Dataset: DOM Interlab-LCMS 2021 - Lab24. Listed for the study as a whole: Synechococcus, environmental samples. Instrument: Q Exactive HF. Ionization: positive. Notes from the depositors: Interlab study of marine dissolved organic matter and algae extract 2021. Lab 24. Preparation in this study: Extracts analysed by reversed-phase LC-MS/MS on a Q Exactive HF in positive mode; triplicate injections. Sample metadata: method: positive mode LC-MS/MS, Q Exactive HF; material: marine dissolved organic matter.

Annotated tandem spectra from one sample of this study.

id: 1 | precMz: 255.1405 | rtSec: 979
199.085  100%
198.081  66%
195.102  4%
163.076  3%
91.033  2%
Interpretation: Not annotated.

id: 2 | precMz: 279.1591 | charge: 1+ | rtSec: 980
149.023  100% C8H5O3+
279.158  30% C16H23O4+ precursor
247.133  16% C15H19O3+ loss of CH4O
261.149  12% C16H21O3+ loss of H2O
219.102  8% C13H15O3+ loss of C3H8O
233.154  7% C15H21O2+ loss of CH2O2
205.086  7% C12H13O3+ loss of C4H10O
219.138  6% C14H19O2+ loss of C2H4O2
247.097  6%
205.122  6% C13H17O2+ loss of C3H6O2
201.128  5% C14H17O+ loss of C2H6O3
57.070  5% C4H9+
191.107  5% C12H15O2+ loss of C4H8O2
159.081  5% C11H11O+
201.092  5% C13H13O2+ loss of C3H10O2
187.112  4% C13H15O+ loss of C3H8O3
177.091  4% C11H13O2+
159.117  4%
261.112  4%
145.101  4%
187.076  4%
173.096  4%
243.139  4%
173.133  4%
233.118  3%
229.123  3%
163.112  3%
215.144  3%
Interpretation: The ion is C16H23O4+. Estimated probability 1.00.

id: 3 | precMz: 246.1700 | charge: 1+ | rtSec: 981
179.107  100% C11H15O2+ loss of CH9NO2
211.133  85% C12H19O3+ loss of H2O + NH3
151.112  47% C10H15O+ loss of C2H9NO3
229.144  33% C12H21O4+ loss of NH3
169.086  26% C9H13O3+ loss of C3H11NO
183.138  22% C11H19O2+ loss of CH5NO2
197.117  18% C11H17O3+ loss of CH7NO
229.108  17%
215.128  17% C11H19O4+ loss of CH5N
133.101  15% C10H13+
169.122  14% C10H17O2+ loss of C2H7NO2
215.092  10%
109.101  10% C8H13+
193.122  10% C12H17O2+ loss of 2 H2O + NH3
123.117  6% C9H15+
107.086  5% C8H11+
137.096  5% C9H13O+
161.096  5% C11H13O+ loss of CH11NO3
164.079  5%
119.086  4% C9H11+
233.103  4%
182.090  4%
154.095  3%
155.107  3%
113.060  3%
228.101  3%
228.112  3%
186.136  3%
Interpretation: The ion is C12H24NO4+. Estimated probability 1.00.

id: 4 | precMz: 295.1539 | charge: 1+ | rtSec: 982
295.153  100% C16H23O5+ precursor
263.128  78% C15H19O4+ loss of CH4O
235.133  70% C14H19O3+ loss of C2H4O2
277.143  64% C16H21O4+ loss of H2O
217.122  56% C14H17O2+ loss of C2H6O3
203.107  55% C13H15O2+ loss of C3H8O3
277.180  46%
249.149  45% C15H21O3+ loss of CH2O2
175.112  42% C12H15O+
245.117  38% C15H17O3+ loss of CH6O2
189.127  38% C13H17O+
123.080  37% C8H11O+
235.097  35% C13H15O4+ loss of C3H8O
231.138  31% C15H19O2+ loss of CH2O2 + H2O
221.117  31% C13H17O3+ loss of C3H6O2
189.091  29% C12H13O2+
161.096  28% C11H13O+
175.075  27% C11H11O2+
203.071  27%
133.101  26% C10H13+
263.093  23%
171.117  23% C13H15+
217.086  23% C13H13O3+ loss of C3H10O2
207.138  22% C13H19O2+ loss of C3H4O3
231.102  22% C14H15O3+ loss of C2H8O2
119.086  22% C9H11+
193.122  21% C12H17O2+
177.091  21% C11H13O2+
Interpretation: C16H23O5+; most likely C16H22O5 as [M+H]+. No structure assigned. Estimated probability 0.85.

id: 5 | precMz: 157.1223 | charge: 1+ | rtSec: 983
69.070  100% C5H9+ loss of C4H8O2
139.112  93% C9H15O+ loss of H2O
97.101  67% C7H13+ loss of C2H4O2
121.101  54% C9H13+ loss of 2 H2O
157.122  43% C9H17O2+ precursor
97.065  41% C6H9O+ loss of C3H8O
111.117  36% C8H15+ loss of CH2O2
93.070  35% C7H9+ loss of C2H8O2
81.070  34% C6H9+ loss of C3H8O2
95.086  28% C7H11+ loss of C2H6O2
111.081  27% C7H11O+ loss of C2H6O
139.076  27%
55.055  26% C4H7+
83.086  16% C6H11+ loss of C3H6O2
79.054  11% C6H7+ loss of C3H10O2
83.049  11% C5H7O+ loss of C4H10O
67.054  10% C5H7+ loss of C4H10O2
57.070  8% C4H9+
129.091  6% C7H13O2+ loss of C2H4
101.060  6% C5H9O2+ loss of C4H8
143.070  6%
129.070  5%
71.049  4% C4H7O+ loss of C5H10O
109.101  4%
99.080  4%
142.078  4%
115.075  3%
125.060  3%
Interpretation: C9H17O2+; most likely C9H16O2 as [M+H]+. No structure assigned. Class: Lactones. Estimated probability 0.94.
Possible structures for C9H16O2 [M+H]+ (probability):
  0.03 Hept-trans-2-en-1-yl acetate, CCCCC=CCOC(C)=O
  0.03 hex-2-en-1-yl propanoate, CCCC=CCOC(=O)CC
  0.03 Delta-nonalactone, CCCCC1CCCC(=O)O1
  0.03 Allyl hexanoate, C=CCOC(=O)CCCCC
  0.88 other

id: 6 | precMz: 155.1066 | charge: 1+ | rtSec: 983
109.101  100% C8H13+ loss of CH2O2
67.054  29% C5H7+ loss of C4H8O2
155.107  12% C9H15O2+ precursor
137.096  8% C9H13O+ loss of H2O
95.086  7% C7H11+ loss of C2H4O2
81.070  5% C6H9+ loss of C3H6O2
127.112  4% C8H15O+ loss of CO
71.049  3%
Interpretation: The ion is C9H15O2+. Estimated probability 1.00.

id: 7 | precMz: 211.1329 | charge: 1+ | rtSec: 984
137.096  100% C9H13O+ loss of C3H6O2
179.107  55% C11H15O2+ loss of CH4O
151.112  51% C10H15O+ loss of C2H4O2
133.101  12% C10H13+ loss of C2H6O3
211.133  10% C12H19O3+ precursor
123.081  6% C8H11O+ loss of C4H8O2
193.122  6% C12H17O2+ loss of H2O
109.101  5% C8H13+
161.096  5% C11H13O+ loss of CH6O2
119.086  5% C9H11+ loss of C3H8O3
123.117  5% C9H15+ loss of C3H4O3
151.075  5% C9H11O2+ loss of C3H8O
81.070  4% C6H9+
107.086  4% C8H11+
165.127  3% C11H17O+ loss of CH2O2
109.065  3% C7H9O+
93.070  3% C7H9+
137.060  3% C8H9O2+ loss of C4H10O
85.065  3% C5H9O+
147.117  3% C11H15+ loss of CH2O2 + H2O
95.049  3% C6H7O+
105.034  3%
95.086  3% C7H11+
105.070  2% C8H9+
57.070  2% C4H9+
179.070  2%
115.039  2%
Interpretation: Level 3: related to the [M+H]+ ion of Methyl jasmonate, CCC=CCC1C(=O)CCC1CC(=O)OC, with -CH2 (-14.0157 Da). So [M+H]+ of C12H18O3. Probably one CH2 fewer (demethylated form or lower homolog); the site is not known. The link is tentative. May be an in-source fragment of 3.

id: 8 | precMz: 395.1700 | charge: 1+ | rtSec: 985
145.086  100% C7H13O3+
73.065  66% C4H9O+
317.138  45% C18H21O5+ loss of C2H6O3
377.196  42%
335.148  41% C18H23O6+ loss of C2H4O2
363.144  41% C19H23O7+ loss of CH4O
257.117  39% C16H17O3+
345.134  35% C19H21O6+ loss of CH6O2
303.123  35% C17H19O5+ loss of C3H8O3
317.173  34%
289.144  32% C17H21O4+
229.123  32% C15H17O2+
395.168  31% C20H27O8+ precursor
377.158  31%
285.149  30% C18H21O3+
349.164  30% C19H25O6+ loss of CH2O2
285.112  29% C17H17O4+
271.134  29% C17H19O3+
299.128  29% C18H19O4+ loss of C2H8O4
359.185  27%
331.191  26%
345.170  26%
87.044  26% C4H7O2+
275.128  25% C16H19O4+
243.102  24% C15H15O3+
215.107  23% C14H15O2+
303.159  23% C18H23O4+ loss of C2H4O4
331.154  23% C19H23O5+ loss of CH2O2 + H2O
Interpretation: C20H27O8+; most likely C20H26O8 as [M+H]+. No structure assigned. Estimated probability 0.87.
Possible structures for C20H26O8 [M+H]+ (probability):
  0.16 COC(=O)C(C)C1OC(=O)C=C2C1C(O)C1OC(=O)C3(C)CCC(O)C2(C)C13
  0.11 C=C1CC2OC(=O)C(C)C2C(CC(=O)O)(C(=O)OC)C1CCC(C)=CC(=O)O
  0.73 other
